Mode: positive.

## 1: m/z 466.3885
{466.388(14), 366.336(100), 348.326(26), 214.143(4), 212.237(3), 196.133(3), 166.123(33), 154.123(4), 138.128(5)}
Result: The ion is C28H52NO4+. Observed at 5.3 min.

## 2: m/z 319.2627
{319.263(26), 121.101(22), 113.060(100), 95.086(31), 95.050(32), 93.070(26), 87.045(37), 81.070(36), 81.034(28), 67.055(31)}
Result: The ion is C21H35O2+. Observed at 5.8 min.

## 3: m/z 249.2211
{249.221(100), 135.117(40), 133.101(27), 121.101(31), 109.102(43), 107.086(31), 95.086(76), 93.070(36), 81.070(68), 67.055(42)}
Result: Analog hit: FA 18:2 | [M+H-H2O]+ | delta -14.0157 | -CH2. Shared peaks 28, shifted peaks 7. That gives C17H29O+. The scaffold is a hypothesis. Observed at 5.6 min.

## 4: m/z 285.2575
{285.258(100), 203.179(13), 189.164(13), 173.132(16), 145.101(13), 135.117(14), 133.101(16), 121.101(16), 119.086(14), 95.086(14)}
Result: The ion is C21H33+. Observed at 5.7 min.

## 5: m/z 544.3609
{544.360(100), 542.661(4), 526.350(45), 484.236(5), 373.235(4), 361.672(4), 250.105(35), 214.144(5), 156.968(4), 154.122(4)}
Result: No annotation. Observed at 5.5 min.

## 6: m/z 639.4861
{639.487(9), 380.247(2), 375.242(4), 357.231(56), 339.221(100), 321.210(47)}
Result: No confident match or formula. Observed at 5.8 min.

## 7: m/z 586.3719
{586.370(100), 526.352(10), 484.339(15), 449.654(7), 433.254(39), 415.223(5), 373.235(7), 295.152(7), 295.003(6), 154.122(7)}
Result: No confident match or formula. Observed at 5.4 min.

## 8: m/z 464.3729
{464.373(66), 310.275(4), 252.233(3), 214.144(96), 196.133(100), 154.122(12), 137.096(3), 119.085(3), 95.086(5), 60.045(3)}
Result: Tentative composition C28H50NO4+. Observed at 5.3 min.

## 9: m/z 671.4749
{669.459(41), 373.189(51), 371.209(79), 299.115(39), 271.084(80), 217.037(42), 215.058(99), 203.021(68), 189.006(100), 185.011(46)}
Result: Not annotated. Observed at 5.8 min.

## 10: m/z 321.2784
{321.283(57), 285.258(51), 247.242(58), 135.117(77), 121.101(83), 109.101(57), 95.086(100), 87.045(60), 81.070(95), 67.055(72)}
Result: No confident match or formula. Observed at 5.7 min.

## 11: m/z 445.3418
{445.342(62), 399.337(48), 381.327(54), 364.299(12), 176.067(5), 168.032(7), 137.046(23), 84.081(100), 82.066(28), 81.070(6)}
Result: The ion is C27H45N2O3+. Observed at 5.3 min.

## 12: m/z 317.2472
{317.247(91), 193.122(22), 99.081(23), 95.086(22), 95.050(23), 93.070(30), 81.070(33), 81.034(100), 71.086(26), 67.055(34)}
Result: The ion is C21H33O2+. Observed at 5.6 min.
Candidates for C21H32O2 [M+H]+, with the chance of each: 11% CCCCCC(=O)C=CC=CCCCCCCCc1ccco1 (in silico); 89% something else

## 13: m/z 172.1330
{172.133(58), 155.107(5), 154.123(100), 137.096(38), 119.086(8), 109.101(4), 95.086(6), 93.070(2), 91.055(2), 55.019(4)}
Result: C9H17NO2, seen as [M+H]+. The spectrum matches gabapentin, NCC1(CC(=O)O)CCCCC1 (MSI level 2). Observed at 5.4 min.

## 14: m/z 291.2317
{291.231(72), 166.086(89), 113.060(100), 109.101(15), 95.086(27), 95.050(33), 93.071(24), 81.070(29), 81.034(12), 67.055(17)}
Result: The ion is C19H31O2+. Observed at 6.0 min.

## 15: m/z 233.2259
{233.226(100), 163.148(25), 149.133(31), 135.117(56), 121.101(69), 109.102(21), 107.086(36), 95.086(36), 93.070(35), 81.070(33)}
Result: The ion is C17H29+. Observed at 5.5 min.

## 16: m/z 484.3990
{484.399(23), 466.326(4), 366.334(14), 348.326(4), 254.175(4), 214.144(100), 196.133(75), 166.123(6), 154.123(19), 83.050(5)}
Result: Tentative composition C28H54NO5+. Observed at 5.3 min.

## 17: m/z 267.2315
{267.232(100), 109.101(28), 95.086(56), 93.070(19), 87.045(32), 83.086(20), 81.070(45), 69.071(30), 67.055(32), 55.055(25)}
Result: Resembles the [M+H-H2O]+ spectrum of FA 18:1 (m/z 265.2526); the precursor differs by +O -CH2. 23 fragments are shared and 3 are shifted. Ion formula C17H31O2+. Treat the relationship as a lead only. Observed at 5.4 min.

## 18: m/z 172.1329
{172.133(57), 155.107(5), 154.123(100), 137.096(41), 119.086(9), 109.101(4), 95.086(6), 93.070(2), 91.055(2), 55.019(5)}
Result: Neutral formula C9H17NO2 ([M+H]+); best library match gabapentin, SMILES NCC1(CC(=O)O)CCCCC1. Class: Carboxylic acids and derivatives. Observed at 5.7 min.

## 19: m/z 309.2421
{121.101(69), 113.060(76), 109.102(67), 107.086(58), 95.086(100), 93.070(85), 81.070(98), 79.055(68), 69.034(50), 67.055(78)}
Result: The ion is C19H33O3+. Observed at 5.6 min.

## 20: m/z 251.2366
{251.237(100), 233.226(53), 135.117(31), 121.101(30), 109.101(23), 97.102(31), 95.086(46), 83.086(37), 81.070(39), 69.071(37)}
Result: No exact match. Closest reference: FA 18:1 ([M+H-H2O]+ 265.2526), shifted by -14.0157 (-CH2). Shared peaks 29, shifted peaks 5. That gives C17H31O+. Observed at 5.5 min.

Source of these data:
Organism: Homo sapiens
Instrument: Q Exactive
Material: feces
Treatment: anti-inflammatory diet
Time: visit T3
Extract: methanol-water (1:1)
Clinical group: rheumatoid arthritis
Method: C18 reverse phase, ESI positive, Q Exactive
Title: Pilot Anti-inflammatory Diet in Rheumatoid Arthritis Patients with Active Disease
